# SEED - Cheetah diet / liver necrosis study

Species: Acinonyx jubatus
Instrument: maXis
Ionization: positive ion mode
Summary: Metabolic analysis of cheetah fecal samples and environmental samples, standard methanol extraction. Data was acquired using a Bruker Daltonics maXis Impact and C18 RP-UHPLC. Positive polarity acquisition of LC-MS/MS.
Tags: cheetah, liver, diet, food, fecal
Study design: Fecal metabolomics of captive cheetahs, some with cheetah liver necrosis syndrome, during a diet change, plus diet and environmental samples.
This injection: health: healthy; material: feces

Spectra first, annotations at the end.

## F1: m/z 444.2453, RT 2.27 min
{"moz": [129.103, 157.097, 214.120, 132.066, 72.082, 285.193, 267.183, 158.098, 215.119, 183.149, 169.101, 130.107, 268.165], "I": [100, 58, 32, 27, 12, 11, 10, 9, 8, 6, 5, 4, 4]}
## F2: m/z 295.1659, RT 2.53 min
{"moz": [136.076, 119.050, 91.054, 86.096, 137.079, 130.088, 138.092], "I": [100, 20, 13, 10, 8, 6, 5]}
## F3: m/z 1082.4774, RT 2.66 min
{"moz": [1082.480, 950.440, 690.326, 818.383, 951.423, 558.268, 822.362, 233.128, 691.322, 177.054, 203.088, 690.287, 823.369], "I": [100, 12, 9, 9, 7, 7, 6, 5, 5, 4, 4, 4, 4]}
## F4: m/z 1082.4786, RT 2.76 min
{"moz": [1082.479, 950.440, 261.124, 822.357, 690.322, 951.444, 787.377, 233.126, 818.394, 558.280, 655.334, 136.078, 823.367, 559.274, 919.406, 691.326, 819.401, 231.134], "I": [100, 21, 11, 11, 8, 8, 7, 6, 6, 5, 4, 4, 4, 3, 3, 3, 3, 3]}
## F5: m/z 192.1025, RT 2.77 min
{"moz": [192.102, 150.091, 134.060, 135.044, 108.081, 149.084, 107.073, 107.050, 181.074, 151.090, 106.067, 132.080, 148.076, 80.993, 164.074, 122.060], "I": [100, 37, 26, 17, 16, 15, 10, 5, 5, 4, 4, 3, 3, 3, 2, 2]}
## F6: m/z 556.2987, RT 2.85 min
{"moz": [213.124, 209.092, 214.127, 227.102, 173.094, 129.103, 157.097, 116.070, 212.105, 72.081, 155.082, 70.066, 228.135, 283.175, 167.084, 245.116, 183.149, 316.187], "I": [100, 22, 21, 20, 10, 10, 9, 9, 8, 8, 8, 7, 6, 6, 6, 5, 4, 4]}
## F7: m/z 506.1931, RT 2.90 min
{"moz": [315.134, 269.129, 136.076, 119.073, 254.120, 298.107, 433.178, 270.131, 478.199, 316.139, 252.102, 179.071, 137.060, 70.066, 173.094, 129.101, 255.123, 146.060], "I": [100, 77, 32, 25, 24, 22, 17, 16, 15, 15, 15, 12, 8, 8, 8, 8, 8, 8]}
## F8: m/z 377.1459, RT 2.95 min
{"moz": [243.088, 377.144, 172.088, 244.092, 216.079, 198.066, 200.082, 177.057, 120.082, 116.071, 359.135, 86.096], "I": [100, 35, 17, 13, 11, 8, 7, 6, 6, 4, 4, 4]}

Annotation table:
F1 (444.2453): Likely formula C19H33N5O7 ([M+H]+, ion C19H34N5O7+). Class: Carboxylic acids and derivatives.
Fragment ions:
  285.193: C13H25N4O3+ (C6H9NO4 lost)
  215.119: C13H15N2O+
  183.149: C10H19N2O+
  169.101: C13H13+
  157.097: C7H13N2O2+
  132.066: C5H10NO3+
  129.103: C6H13N2O+
  72.082: C4H10N+
Chance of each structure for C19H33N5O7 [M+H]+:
  CC(C)C(NC(=O)CN)C(=O)NCC(=O)NC(C(=O)N1CC(O)CC1C(=O)O)C(C)C (in silico): 0.18
  other: 0.82
F2 (295.1659): H-Tyr-Leu-OH, C15H22N2O4, [M+H]+, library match (level 2). SMILES c1cc(O)ccc1CC(N)C(=O)NC(CC(C)C)C(=O)O Could also be H-Tyr-Ile-OH (CCC(C)C(NC(=O)C(N)Cc1ccc(O)cc1)C(=O)O). Compound class: Carboxylic acids and derivatives.
Fragment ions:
  136.076: C8H10NO+ (C7H13NO3 lost)
  119.050: C8H7O+ (C7H16N2O3 lost)
  91.054: C7H7+
  86.096: C5H12N+
F3 (1082.4774): Not annotated.
F4 (1082.4786): No annotation.
F5 (192.1025): The ion is C11H14NO2+. Class: Pyridines and derivatives.
Fragment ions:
  192.102: C11H14NO2+ precursor
  150.091: C9H12NO+ (C2H2O lost)
  149.084: C9H11NO+•
  148.076: C9H10NO+ (C2H4O lost)
  135.044: C8H7O2+ (C3H7N lost)
  134.060: C8H8NO+ (C3H6O lost)
  122.060: C7H8NO+ (C4H6O lost)
  108.081: C7H10N+ (C4H4O2 lost)
  107.073: C7H9N+•
  107.050: C7H7O+ (C4H7NO lost)
F6 (556.2987): Likely formula C25H41N5O9 ([M+H]+, ion C25H42N5O9+).
Fragment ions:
  316.187: C14H26N3O5+
  283.175: C12H27O7+
  228.135: C10H18N3O3+
  213.124: C10H17N2O3+
  209.092: C10H13N2O3+
  183.149: C10H19N2O+
  157.097: C7H13N2O2+
  155.082: C7H11N2O2+
  129.103: C6H13N2O+
  116.070: C5H10NO2+
  72.081: C4H10N+
  70.066: C4H8N+
Chance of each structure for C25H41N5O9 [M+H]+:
  CC(=O)NC(C(=O)NC(C(=O)NC(C(=O)N1CCCC1C(=O)N1CCCC1C(=O)O)C(C)C)C(C)O)C(C)O (in silico): 0.21
  other: 0.79
F7 (506.1931): Likely formula C27H27N3O7 ([M+H]+, ion C27H28N3O7+). Class: Carboxylic acids and derivatives.
Fragment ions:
  478.199: C26H28N3O6+ (CO lost)
  433.178: C25H25N2O5+ (C2H3NO2 lost)
  315.134: C17H19N2O4+ (C10H9NO3 lost)
  298.107: C17H16NO4+
  269.129: C16H17N2O2+
  252.102: C16H14NO2+
  179.071: C10H11O3+
  146.060: C9H8NO+
  137.060: C8H9O2+
  136.076: C8H10NO+
  119.073: C8H9N+•
  70.066: C4H8N+
Chance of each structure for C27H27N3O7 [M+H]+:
  NC1Cc2ccc(O)c(c2)Oc2ccc(cc2)CC(C(=O)O)NC(=O)C(Cc2ccc(O)cc2)NC1=O (in silico): 0.14
  NC1Cc2ccc(cc2)Oc2cc(ccc2O)CC(C(=O)O)N=C(O)C(Cc2ccc(O)cc2)N=C1O (in silico): 0.03
  other: 0.83
F8 (377.1459): Tentative: Riboflavin (C17H20N4O6, [M+H]+), OC(C(O)CO)C(O)Cn1c2nc(=O)[nH]c(=O)c-2nc2cc(C)c(C)cc21, or a close isomer. Class: Organoheterocyclic compounds / Pteridines and derivatives.
Fragment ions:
  377.144: C17H21N4O6+ precursor
  216.079: C13H12O3+•
  200.082: C11H10N3O+ (C6H11NO5 lost)
  198.066: C11H8N3O+ (C6H13NO5 lost)
  172.088: C10H10N3+
